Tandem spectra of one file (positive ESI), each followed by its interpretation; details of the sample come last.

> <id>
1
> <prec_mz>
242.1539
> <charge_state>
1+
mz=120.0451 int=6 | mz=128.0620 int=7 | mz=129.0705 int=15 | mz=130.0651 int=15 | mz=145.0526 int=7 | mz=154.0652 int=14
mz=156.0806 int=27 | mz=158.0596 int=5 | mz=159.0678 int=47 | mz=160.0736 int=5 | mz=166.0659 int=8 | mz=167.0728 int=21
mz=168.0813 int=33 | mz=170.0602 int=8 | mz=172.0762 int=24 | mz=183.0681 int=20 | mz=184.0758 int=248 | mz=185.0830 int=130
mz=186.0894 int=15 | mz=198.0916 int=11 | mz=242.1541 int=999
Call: The ion is best explained as C16H20NO+. Eluted at 784 s.
Assigned peaks: 129.0705 C10H9+ | 130.0651 C9H8N+ | 154.0652 C11H8N+ loss of C5H12O | 156.0806 C11H10N+ loss of C5H10O | 159.0678 C10H9NO+• | 168.0813 C12H10N+ loss of C4H10O | 172.0762 C11H10NO+ loss of C5H10 | 184.0758 C12H10NO+ loss of C4H10 | 185.0830 C12H11NO+• | 198.0916 C13H12NO+ loss of C3H8 | 242.1541 C16H20NO+ (precursor)

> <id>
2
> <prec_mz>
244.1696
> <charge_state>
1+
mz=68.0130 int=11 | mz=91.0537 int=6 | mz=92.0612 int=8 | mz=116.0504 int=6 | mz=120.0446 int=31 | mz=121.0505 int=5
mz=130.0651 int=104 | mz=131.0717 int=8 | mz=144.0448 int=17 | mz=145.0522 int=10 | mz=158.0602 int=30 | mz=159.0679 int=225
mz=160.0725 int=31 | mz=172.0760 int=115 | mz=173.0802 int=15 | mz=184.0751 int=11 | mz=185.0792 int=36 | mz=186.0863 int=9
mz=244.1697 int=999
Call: [M+H]+ of C16H21NO: HHQ, CCCCCCCc1cc(=O)c2ccccc2[nH]1. Likely class: Quinolines and derivatives. Eluted at 784 s.
Assigned peaks: 68.0130 C3H2NO+ | 120.0446 C7H6NO+ | 130.0651 C9H8N+ | 144.0448 C9H6NO+ (*c1cc(=O)c2ccccc2[nH]1) | 158.0602 C10H8NO+ (*Cc1cc(=O)c2ccccc2[nH]1) | 159.0679 C10H9NO+• | 172.0760 C11H10NO+ (*CCc1cc(=O)c2ccccc2[nH]1) | 244.1697 C16H22NO+ (precursor)
Candidates for C16H21NO [M+H]+, with the chance of each: HHQ, CCCCCCCc1cc(=O)c2ccccc2[nH]1, p=95% | not listed, p=5%

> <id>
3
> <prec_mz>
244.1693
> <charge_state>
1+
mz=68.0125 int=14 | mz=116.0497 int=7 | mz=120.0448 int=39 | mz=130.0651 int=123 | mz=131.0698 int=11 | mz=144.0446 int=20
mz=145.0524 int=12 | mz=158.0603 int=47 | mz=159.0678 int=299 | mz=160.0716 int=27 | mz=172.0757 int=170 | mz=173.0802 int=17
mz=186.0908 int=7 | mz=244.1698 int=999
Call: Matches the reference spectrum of HHQ. Formula C16H21NO, ion [M+H]+, structure CCCCCCCc1cc(=O)c2ccccc2[nH]1. (Organoheterocyclic compounds > Quinolines and derivatives). Eluted at 785 s.
Assigned peaks: 68.0125 C3H2NO+ | 116.0497 C8H6N+ | 120.0448 C7H6NO+ | 130.0651 C9H8N+ | 144.0446 C9H6NO+ (*c1cc(=O)c2ccccc2[nH]1) | 158.0603 C10H8NO+ (*Cc1cc(=O)c2ccccc2[nH]1) | 159.0678 C10H9NO+• | 172.0757 C11H10NO+ (*CCc1cc(=O)c2ccccc2[nH]1) | 186.0908 C12H12NO+ (*CCCc1cc(=O)c2ccccc2[nH]1) | 244.1698 C16H22NO+ (precursor)

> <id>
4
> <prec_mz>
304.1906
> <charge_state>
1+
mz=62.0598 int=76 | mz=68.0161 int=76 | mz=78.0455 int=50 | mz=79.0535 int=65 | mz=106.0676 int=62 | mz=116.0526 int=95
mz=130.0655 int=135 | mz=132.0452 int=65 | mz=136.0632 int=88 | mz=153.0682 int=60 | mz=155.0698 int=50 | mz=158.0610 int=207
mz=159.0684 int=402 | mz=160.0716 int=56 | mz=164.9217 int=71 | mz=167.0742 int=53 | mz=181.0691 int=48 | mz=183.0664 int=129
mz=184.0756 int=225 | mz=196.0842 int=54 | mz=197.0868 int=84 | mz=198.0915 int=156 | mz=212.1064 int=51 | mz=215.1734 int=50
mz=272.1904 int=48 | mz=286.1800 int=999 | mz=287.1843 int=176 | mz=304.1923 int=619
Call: Composition C18H26NO3+; not identified further. Eluted at 785 s.
Assigned peaks: 62.0598 C2H8NO+ | 79.0535 C6H7+ | 130.0655 C9H8N+ | 132.0452 C8H6NO+ | 155.0698 C8H11O3+ | 158.0610 C10H8NO+ | 159.0684 C10H9NO+• | 286.1800 C18H24NO2+ loss of H2O | 304.1923 C18H26NO3+ (precursor)

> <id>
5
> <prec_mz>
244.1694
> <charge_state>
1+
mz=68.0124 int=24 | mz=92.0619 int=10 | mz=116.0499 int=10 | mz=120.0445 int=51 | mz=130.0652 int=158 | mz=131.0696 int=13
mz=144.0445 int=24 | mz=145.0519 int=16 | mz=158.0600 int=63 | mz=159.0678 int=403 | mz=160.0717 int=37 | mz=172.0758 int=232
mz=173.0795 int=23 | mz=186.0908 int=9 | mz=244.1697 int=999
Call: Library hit: HHQ; C16H21NO; [M+H]+; CCCCCCCc1cc(=O)c2ccccc2[nH]1. (Quinolines and derivatives). Eluted at 786 s.
Assigned peaks: 68.0124 C3H2NO+ | 116.0499 C8H6N+ | 120.0445 C7H6NO+ | 130.0652 C9H8N+ | 144.0445 C9H6NO+ (*c1cc(=O)c2ccccc2[nH]1) | 158.0600 C10H8NO+ (*Cc1cc(=O)c2ccccc2[nH]1) | 159.0678 C10H9NO+• | 172.0758 C11H10NO+ (*CCc1cc(=O)c2ccccc2[nH]1) | 186.0908 C12H12NO+ (*CCCc1cc(=O)c2ccccc2[nH]1) | 244.1697 C16H22NO+ (precursor)

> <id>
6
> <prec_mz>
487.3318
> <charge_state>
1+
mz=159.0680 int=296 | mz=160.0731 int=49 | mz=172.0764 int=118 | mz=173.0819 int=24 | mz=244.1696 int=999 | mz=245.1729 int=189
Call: Composition C32H43N2O2+; not identified further. Likely class: Quinolines and derivatives. Eluted at 786 s.
Assigned peaks: 159.0680 C10H9NO+• | 172.0764 C11H10NO+ | 244.1696 C16H22NO+

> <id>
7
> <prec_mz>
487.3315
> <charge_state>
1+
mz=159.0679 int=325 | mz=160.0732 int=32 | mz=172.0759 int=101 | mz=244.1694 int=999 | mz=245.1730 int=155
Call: Composition C32H43N2O2+; not identified further. Likely class: Quinolines and derivatives. Eluted at 786 s.
Assigned peaks: 159.0679 C10H9NO+• | 172.0759 C11H10NO+ | 244.1694 C16H22NO+

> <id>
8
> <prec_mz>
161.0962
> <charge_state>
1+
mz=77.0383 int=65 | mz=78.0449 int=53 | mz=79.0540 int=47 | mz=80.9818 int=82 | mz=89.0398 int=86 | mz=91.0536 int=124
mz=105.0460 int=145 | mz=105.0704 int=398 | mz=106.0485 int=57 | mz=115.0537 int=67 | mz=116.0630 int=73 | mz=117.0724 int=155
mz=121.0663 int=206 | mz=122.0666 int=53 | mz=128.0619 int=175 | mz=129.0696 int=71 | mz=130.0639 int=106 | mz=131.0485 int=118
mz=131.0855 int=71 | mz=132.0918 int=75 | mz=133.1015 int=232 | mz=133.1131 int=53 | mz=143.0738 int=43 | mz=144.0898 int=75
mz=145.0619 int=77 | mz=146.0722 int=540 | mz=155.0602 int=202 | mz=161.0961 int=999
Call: Composition C11H13O+; not identified further. Eluted at 793 s.
Assigned peaks: 77.0383 C6H5+ loss of C5H8O | 79.0540 C6H7+ loss of C5H6O | 91.0536 C7H7+ loss of C4H6O | 105.0704 C8H9+ loss of C3H4O | 115.0537 C9H7+ loss of C2H6O | 116.0630 C9H8+• | 128.0619 C10H8+• | 129.0696 C10H9+ loss of CH4O | 131.0485 C9H7O+ loss of C2H6 | 131.0855 C10H11+ loss of CH2O | 133.1015 C10H13+ loss of CO | 146.0722 C10H10O+• | 161.0961 C11H13O+ (precursor)
Candidates for C11H12O [M+H]+, with the chance of each: 2,4,5-trimethylbicyclo[4.2.0]octa-1,3,5-trien-7-one, Cc1cc(C)c2c(c1C)C(=O)C2, p=4% | 1,3-diethenyl-2-methoxybenzene, C=Cc1cccc(C=C)c1OC, p=4% | 3,4,5-trimethylbicyclo[4.2.0]octa-1(6),2,4-trien-7-one, Cc1cc2c(c(C)c1C)C(=O)C2, p=3% | not listed, p=89%

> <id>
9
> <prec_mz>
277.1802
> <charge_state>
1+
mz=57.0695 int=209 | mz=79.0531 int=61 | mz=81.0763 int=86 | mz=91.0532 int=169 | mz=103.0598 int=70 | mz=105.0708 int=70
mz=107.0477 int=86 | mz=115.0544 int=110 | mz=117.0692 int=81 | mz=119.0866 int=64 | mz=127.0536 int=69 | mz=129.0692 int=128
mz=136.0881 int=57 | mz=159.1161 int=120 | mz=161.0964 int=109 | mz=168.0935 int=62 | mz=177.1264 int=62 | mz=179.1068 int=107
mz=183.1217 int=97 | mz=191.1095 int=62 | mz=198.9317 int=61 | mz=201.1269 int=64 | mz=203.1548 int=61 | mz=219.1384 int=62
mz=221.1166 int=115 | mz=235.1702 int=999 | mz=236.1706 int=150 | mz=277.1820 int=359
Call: Composition C17H25O3+; not identified further. Eluted at 794 s.
Assigned peaks: 57.0695 C4H9+ | 105.0708 C8H9+ | 115.0544 C9H7+ | 117.0692 C9H9+ | 127.0536 C10H7+ | 129.0692 C10H9+ | 159.1161 C12H15+ | 161.0964 C11H13O+ | 179.1068 C11H15O2+ loss of C6H10O | 201.1269 C14H17O+ loss of C3H8O2 | 219.1384 C14H19O2+ loss of C3H6O | 221.1166 C13H17O3+ loss of C4H8 | 235.1702 C15H23O2+ loss of C2H2O | 277.1820 C17H25O3+ (precursor)
Candidates for C17H24O3 [M+H]+, with the chance of each: C=C1C(C2C(CCC(C)=O)C2(C)C)=CCC1OC(C)=O, p=22% | not listed, p=78%

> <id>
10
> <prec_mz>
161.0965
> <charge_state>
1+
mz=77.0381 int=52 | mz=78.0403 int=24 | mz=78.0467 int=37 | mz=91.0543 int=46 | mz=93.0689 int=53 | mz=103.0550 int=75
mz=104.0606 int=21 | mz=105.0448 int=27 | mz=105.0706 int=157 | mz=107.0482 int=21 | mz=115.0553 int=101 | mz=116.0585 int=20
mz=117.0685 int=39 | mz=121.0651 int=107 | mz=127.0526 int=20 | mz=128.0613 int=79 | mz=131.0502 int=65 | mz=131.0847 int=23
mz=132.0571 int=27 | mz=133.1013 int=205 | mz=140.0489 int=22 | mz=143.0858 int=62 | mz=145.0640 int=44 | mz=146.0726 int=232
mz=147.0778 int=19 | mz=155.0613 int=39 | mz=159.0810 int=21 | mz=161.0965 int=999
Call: Composition C11H13O+; not identified further. Eluted at 795 s.
Assigned peaks: 77.0381 C6H5+ loss of C5H8O | 78.0467 C6H6+• | 91.0543 C7H7+ loss of C4H6O | 103.0550 C8H7+ loss of C3H6O | 105.0706 C8H9+ loss of C3H4O | 115.0553 C9H7+ loss of C2H6O | 121.0651 C8H9O+ loss of C3H4 | 128.0613 C10H8+• | 131.0502 C9H7O+ loss of C2H6 | 131.0847 C10H11+ loss of CH2O | 132.0571 C9H8O+• | 133.1013 C10H13+ loss of CO | 143.0858 C11H11+ loss of H2O | 145.0640 C10H9O+ loss of CH4 | 146.0726 C10H10O+• | 161.0965 C11H13O+ (precursor)
Candidates for C11H12O [M+H]+, with the chance of each: Retusoquinone, C=C(C)C=C1C=CC(=O)C(C)=C1, p=12% | 4,6-dimethyl-6-prop-2-ynylcyclohexa-2,4-dien-1-one, C#CCC1(C)C=C(C)C=CC1=O, p=5% | 1,3-diethenyl-2-methoxybenzene, C=Cc1cccc(C=C)c1OC, p=5% | 5,7-dimethyl-6H-cyclohepta[b]furan, CC1=Cc2ccoc2C=C(C)C1, p=3% | not listed, p=75%

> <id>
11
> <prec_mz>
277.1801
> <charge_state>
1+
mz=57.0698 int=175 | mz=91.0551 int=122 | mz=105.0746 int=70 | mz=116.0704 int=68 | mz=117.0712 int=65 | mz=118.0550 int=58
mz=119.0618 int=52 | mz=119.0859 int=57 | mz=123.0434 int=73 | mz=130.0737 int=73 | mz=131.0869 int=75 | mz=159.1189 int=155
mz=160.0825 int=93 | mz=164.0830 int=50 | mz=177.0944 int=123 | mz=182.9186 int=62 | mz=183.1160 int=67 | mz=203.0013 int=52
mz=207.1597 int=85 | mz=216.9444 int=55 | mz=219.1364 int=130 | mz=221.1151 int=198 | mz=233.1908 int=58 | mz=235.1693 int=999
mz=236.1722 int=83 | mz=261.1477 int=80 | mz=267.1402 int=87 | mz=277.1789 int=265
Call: Composition C17H25O3+; not identified further. Eluted at 795 s.
Assigned peaks: 57.0698 C4H9+ | 91.0551 C7H7+ | 119.0859 C9H11+ | 123.0434 C7H7O2+ | 183.1160 C14H15+ loss of C3H10O3 | 233.1908 C16H25O+ loss of CO2 | 235.1693 C15H23O2+ loss of C2H2O | 261.1477 C16H21O3+ loss of CH4 | 277.1789 C17H25O3+ (precursor)
Candidates for C17H24O3 [M+H]+, with the chance of each: C=C(C)C1CCC(C)(OC(C)=O)C2CC(=O)C(C)=C2C1, p=14% | (2,6-ditert-butyl-4-formylphenyl) acetate, CC(=O)Oc1c(C(C)(C)C)cc(C=O)cc1C(C)(C)C, p=8% | not listed, p=78%

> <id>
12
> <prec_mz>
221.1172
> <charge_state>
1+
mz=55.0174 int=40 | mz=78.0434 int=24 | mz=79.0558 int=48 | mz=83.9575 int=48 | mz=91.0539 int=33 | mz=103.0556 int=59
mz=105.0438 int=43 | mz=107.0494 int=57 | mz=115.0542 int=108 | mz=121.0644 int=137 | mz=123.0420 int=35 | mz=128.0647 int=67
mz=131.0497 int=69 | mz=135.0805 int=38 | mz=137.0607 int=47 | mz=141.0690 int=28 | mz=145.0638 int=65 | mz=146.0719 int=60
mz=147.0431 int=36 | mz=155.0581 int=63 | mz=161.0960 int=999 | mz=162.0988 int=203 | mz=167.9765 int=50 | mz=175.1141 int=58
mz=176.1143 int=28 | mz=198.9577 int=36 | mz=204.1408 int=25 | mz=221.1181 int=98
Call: Composition C13H17O3+; not identified further. Eluted at 796 s.
Assigned peaks: 55.0174 C3H3O+ | 107.0494 C7H7O+ | 115.0542 C9H7+ | 121.0644 C8H9O+ | 131.0497 C9H7O+ loss of C4H10O2 | 137.0607 C8H9O2+ loss of C5H8O | 161.0960 C11H13O+ loss of C2H4O2 | 221.1181 C13H17O3+ (precursor)

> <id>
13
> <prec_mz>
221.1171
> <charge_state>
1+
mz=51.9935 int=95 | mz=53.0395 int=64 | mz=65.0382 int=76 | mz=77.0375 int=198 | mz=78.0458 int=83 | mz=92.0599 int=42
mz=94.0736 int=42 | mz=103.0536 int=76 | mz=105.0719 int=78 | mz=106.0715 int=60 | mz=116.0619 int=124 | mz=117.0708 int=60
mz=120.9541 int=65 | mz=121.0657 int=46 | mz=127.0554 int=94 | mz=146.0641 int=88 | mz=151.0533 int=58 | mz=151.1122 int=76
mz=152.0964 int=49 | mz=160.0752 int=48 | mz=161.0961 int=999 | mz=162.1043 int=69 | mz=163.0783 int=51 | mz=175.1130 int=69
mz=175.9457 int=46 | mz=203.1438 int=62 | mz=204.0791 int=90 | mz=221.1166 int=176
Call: Composition C13H17O3+; not identified further. Eluted at 797 s.
Assigned peaks: 53.0395 C4H5+ | 65.0382 C5H5+ | 103.0536 C8H7+ | 116.0619 C9H8+• | 117.0708 C9H9+ | 121.0657 C8H9O+ | 151.1122 C10H15O+ loss of C3H2O2 | 161.0961 C11H13O+ loss of C2H4O2 | 221.1166 C13H17O3+ (precursor)

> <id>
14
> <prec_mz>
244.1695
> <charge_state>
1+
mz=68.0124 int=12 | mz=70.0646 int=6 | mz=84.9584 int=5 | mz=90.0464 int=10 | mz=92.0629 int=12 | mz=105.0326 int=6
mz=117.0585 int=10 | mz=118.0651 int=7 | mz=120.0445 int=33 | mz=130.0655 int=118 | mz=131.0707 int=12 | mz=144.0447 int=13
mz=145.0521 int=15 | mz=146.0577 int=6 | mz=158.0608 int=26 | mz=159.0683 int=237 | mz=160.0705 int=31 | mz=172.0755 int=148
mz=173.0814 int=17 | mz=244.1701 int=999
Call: [M+H]+ of C16H21NO: HHQ, CCCCCCCc1cc(=O)c2ccccc2[nH]1. Likely class: Quinolines and derivatives. Eluted at 797 s.
Assigned peaks: 68.0124 C3H2NO+ | 120.0445 C7H6NO+ | 130.0655 C9H8N+ | 144.0447 C9H6NO+ (*c1cc(=O)c2ccccc2[nH]1) | 158.0608 C10H8NO+ (*Cc1cc(=O)c2ccccc2[nH]1) | 159.0683 C10H9NO+• | 172.0755 C11H10NO+ (*CCc1cc(=O)c2ccccc2[nH]1) | 244.1701 C16H22NO+ (precursor)
Candidates for C16H21NO [M+H]+, with the chance of each: HHQ, CCCCCCCc1cc(=O)c2ccccc2[nH]1, p=95% | not listed, p=5%

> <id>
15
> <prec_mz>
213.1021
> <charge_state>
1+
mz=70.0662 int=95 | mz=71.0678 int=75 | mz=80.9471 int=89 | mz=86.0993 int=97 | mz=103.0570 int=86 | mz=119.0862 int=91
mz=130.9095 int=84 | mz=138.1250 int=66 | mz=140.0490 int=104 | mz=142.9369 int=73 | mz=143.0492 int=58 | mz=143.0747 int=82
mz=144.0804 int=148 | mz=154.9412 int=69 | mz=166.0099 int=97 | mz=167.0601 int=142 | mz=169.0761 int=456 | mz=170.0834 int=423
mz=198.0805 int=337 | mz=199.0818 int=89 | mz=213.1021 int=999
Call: Likely formula C13H12N2O ([M+H]+, ion C13H13N2O+). Eluted at 818 s.
Assigned peaks: 119.0862 C9H11+ loss of C4H2N2O | 140.0490 C10H6N+ loss of C3H7NO | 143.0492 C10H7O+ loss of C3H6N2 | 144.0804 C10H10N+ loss of C3H3NO | 167.0601 C11H7N2+ loss of C2H6O | 169.0761 C11H9N2+ loss of C2H4O | 170.0834 C11H10N2+• | 213.1021 C13H13N2O+ (precursor)
Candidates for C13H12N2O [M+H]+, with the chance of each: Harmine, COc1ccc2c(c1)[nH]c1c(C)nccc12, p=39% | 6-Methoxyharman, COc1ccc2[nH]c3c(C)nccc3c2c1, p=9% | not listed, p=52%

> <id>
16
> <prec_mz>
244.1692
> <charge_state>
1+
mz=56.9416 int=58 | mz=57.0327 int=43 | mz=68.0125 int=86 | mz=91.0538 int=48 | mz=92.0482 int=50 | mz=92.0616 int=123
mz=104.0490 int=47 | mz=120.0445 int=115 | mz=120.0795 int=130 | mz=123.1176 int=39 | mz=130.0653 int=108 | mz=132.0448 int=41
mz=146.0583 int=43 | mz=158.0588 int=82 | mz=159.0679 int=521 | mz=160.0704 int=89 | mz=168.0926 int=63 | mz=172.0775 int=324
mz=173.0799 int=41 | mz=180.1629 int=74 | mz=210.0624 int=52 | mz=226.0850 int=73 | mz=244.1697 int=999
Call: Likely formula C16H21NO ([M+H]+, ion C16H22NO+). Likely class: Quinolines and derivatives. Eluted at 824 s.
Assigned peaks: 57.0327 C3H5O+ | 68.0125 C3H2NO+ | 91.0538 C7H7+ | 92.0616 C7H8+• | 104.0490 C7H6N+ | 120.0445 C7H6NO+ | 123.1176 C9H15+ | 130.0653 C9H8N+ | 132.0448 C8H6NO+ | 159.0679 C10H9NO+• | 168.0926 C13H12+• | 244.1697 C16H22NO+ (precursor)
Candidates for C16H21NO [M+H]+, with the chance of each: HHQ, CCCCCCCc1cc(=O)c2ccccc2[nH]1, p=36% | 2-(5-methylhexyl)-1H-quinolin-4-one, CC(C)CCCCc1cc(=O)c2ccccc2[nH]1, p=9% | not listed, p=55%

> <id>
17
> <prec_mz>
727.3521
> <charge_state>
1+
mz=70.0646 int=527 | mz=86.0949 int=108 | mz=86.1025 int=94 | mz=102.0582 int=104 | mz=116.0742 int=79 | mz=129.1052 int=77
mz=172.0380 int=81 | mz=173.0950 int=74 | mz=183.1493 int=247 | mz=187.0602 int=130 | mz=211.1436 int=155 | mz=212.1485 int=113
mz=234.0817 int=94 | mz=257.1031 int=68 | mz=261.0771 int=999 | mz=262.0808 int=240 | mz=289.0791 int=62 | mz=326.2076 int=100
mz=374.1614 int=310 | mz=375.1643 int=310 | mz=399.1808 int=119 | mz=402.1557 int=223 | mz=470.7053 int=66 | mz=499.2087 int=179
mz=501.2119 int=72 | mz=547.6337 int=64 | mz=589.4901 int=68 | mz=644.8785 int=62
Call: C39H45F2N8O4+ fits the precursor and fragments; [M+H]+ of C39H44F2N8O4. Structure not assigned. Eluted at 828 s.
Assigned peaks: 70.0646 C4H8N+ | 183.1493 C10H19N2O+ | 187.0602 C7H5N7+• | 257.1031 C13H13N4O2+ | 261.0771 C15H9N4O+ | 399.1808 C24H23N4O2+ | 402.1557 C22H20N5O3+

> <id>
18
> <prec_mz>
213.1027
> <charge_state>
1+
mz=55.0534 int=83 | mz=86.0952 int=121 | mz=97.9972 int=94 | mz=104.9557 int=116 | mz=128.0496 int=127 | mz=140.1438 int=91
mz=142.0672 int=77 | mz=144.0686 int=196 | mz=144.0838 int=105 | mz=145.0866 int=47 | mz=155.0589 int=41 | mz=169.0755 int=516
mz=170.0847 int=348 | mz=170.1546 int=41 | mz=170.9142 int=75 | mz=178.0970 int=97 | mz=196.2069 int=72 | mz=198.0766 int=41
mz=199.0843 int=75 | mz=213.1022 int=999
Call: Likely formula C13H12N2O ([M+H]+, ion C13H13N2O+). Eluted at 833 s.
Assigned peaks: 55.0534 C4H7+ | 128.0496 C9H6N+ loss of C4H7NO | 144.0686 C9H8N2+• | 169.0755 C11H9N2+ loss of C2H4O | 170.0847 C11H10N2+• | 213.1022 C13H13N2O+ (precursor)
Candidates for C13H12N2O [M+H]+, with the chance of each: Harmine, COc1ccc2c(c1)[nH]c1c(C)nccc12, p=39% | 6-Methoxyharman, COc1ccc2[nH]c3c(C)nccc3c2c1, p=15% | 7-methoxy-1-methyl-2H-pyrido[3,4-b]indole, COc1ccc2c3cc[nH]c(C)c-3nc2c1, p=5% | not listed, p=41%

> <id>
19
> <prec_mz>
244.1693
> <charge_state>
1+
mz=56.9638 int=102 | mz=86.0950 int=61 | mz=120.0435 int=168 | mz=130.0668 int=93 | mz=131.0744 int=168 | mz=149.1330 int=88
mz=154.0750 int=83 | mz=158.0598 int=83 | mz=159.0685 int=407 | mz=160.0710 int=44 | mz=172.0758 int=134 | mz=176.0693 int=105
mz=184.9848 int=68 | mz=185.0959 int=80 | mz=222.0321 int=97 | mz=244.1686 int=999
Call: Likely formula C16H21NO ([M+H]+, ion C16H22NO+). Likely class: Quinolines and derivatives. Eluted at 837 s.
Assigned peaks: 120.0435 C7H6NO+ | 149.1330 C11H17+ loss of C5H5NO | 158.0598 C10H8NO+ loss of C6H14 | 159.0685 C10H9NO+• | 172.0758 C11H10NO+ loss of C5H12 | 185.0959 C13H13O+ loss of C3H9N | 244.1686 C16H22NO+ (precursor)
Candidates for C16H21NO [M+H]+, with the chance of each: HHQ, CCCCCCCc1cc(=O)c2ccccc2[nH]1, p=11% | 2-(5-methylhexyl)-1H-quinolin-4-one, CC(C)CCCCc1cc(=O)c2ccccc2[nH]1, p=5% | not listed, p=84%

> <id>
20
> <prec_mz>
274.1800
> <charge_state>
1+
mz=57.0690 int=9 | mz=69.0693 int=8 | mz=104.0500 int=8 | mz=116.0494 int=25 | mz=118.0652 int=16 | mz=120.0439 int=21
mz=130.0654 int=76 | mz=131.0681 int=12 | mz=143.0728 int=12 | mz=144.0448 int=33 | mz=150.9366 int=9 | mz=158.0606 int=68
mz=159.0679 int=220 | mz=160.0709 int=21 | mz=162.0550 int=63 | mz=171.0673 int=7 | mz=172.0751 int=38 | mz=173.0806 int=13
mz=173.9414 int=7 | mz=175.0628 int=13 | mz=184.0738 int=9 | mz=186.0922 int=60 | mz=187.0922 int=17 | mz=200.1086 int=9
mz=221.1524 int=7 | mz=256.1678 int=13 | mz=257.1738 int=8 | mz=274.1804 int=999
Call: Likely formula C17H23NO2 ([M+H]+, ion C17H24NO2+). Likely class: Quinolines and derivatives. Eluted at 837 s.
Assigned peaks: 57.0690 C4H9+ | 116.0494 C8H6N+ | 118.0652 C8H8N+ | 120.0439 C7H6NO+ | 130.0654 C9H8N+ | 144.0448 C9H6NO+ | 158.0606 C10H8NO+ | 159.0679 C10H9NO+• | 162.0550 C9H8NO2+ | 172.0751 C11H10NO+ | 186.0922 C12H12NO+ loss of C5H12O | 274.1804 C17H24NO2+ (precursor)
Candidates for C17H23NO2 [M+H]+, with the chance of each: 2-n-octyl-4-hydroxyquinoline N-oxide, CCCCCCCCc1cc(O)c2ccccc2[n+]1[O-], p=23% | 2-heptyl-1-methoxy-4(1H)-quinolinone, CCCCCCCc1cc(=O)c2ccccc2n1OC, p=3% | not listed, p=74%

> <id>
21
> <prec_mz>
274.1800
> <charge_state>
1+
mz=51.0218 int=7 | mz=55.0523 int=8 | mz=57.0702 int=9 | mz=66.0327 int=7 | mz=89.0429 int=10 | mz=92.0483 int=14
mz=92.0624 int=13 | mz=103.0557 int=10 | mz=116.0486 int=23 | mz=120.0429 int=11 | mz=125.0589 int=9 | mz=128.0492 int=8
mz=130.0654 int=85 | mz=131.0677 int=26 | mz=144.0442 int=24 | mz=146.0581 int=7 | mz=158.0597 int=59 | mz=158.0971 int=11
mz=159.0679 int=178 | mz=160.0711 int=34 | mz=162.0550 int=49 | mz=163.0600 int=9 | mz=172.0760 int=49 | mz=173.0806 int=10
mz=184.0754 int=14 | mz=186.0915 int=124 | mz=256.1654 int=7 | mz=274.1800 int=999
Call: Likely formula C17H23NO2 ([M+H]+, ion C17H24NO2+). Likely class: Quinolines and derivatives. Eluted at 838 s.
Assigned peaks: 57.0702 C4H9+ | 125.0589 C7H9O2+ | 128.0492 C9H6N+ | 130.0654 C9H8N+ | 144.0442 C9H6NO+ | 158.0597 C10H8NO+ | 158.0971 C11H12N+ | 159.0679 C10H9NO+• | 162.0550 C9H8NO2+ | 172.0760 C11H10NO+ | 186.0915 C12H12NO+ loss of C5H12O | 274.1800 C17H24NO2+ (precursor)
Candidates for C17H23NO2 [M+H]+, with the chance of each: 2-n-octyl-4-hydroxyquinoline N-oxide, CCCCCCCCc1cc(O)c2ccccc2[n+]1[O-], p=23% | 2-heptyl-1-methoxy-4(1H)-quinolinone, CCCCCCCc1cc(=O)c2ccccc2n1OC, p=3% | not listed, p=74%

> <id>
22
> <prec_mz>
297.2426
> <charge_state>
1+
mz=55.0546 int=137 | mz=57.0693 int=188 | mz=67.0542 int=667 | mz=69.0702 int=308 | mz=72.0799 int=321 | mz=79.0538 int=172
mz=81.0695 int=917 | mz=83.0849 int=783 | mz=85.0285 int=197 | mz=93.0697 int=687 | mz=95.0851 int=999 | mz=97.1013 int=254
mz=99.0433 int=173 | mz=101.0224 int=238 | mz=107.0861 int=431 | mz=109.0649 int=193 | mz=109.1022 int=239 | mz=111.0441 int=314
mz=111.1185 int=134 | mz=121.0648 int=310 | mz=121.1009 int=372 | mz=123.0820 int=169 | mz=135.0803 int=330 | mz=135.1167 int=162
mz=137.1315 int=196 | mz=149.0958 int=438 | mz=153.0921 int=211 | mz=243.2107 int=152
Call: Composition C18H33O3+; not identified further. Eluted at 841 s.
Assigned peaks: 55.0546 C4H7+ | 57.0693 C4H9+ | 67.0542 C5H7+ | 69.0702 C5H9+ | 79.0538 C6H7+ | 81.0695 C6H9+ | 83.0849 C6H11+ | 85.0285 C4H5O2+ | 93.0697 C7H9+ | 95.0851 C7H11+ | 97.1013 C7H13+ | 99.0433 C5H7O2+ | 101.0224 C4H5O3+ | 107.0861 C8H11+ | 109.0649 C7H9O+ | 109.1022 C8H13+ | 111.0441 C6H7O2+ | 121.0648 C8H9O+ | 121.1009 C9H13+ | 135.0803 C9H11O+ | 135.1167 C10H15+ | 149.0958 C10H13O+ | 153.0921 C9H13O2+ | 243.2107 C18H27+ loss of 3 H2O

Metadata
Organism: Pseudomonas aeruginosa
Instrument: timsTOF Pro
Study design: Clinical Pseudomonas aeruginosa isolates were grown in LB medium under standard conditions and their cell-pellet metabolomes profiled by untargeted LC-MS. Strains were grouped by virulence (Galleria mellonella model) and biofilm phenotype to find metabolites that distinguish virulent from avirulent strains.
Extract: methanol
Strain: isolate ZG8038581181
Medium: LB medium
Time: grown to OD600 about 2
Material: bacterial cell pellet
Method: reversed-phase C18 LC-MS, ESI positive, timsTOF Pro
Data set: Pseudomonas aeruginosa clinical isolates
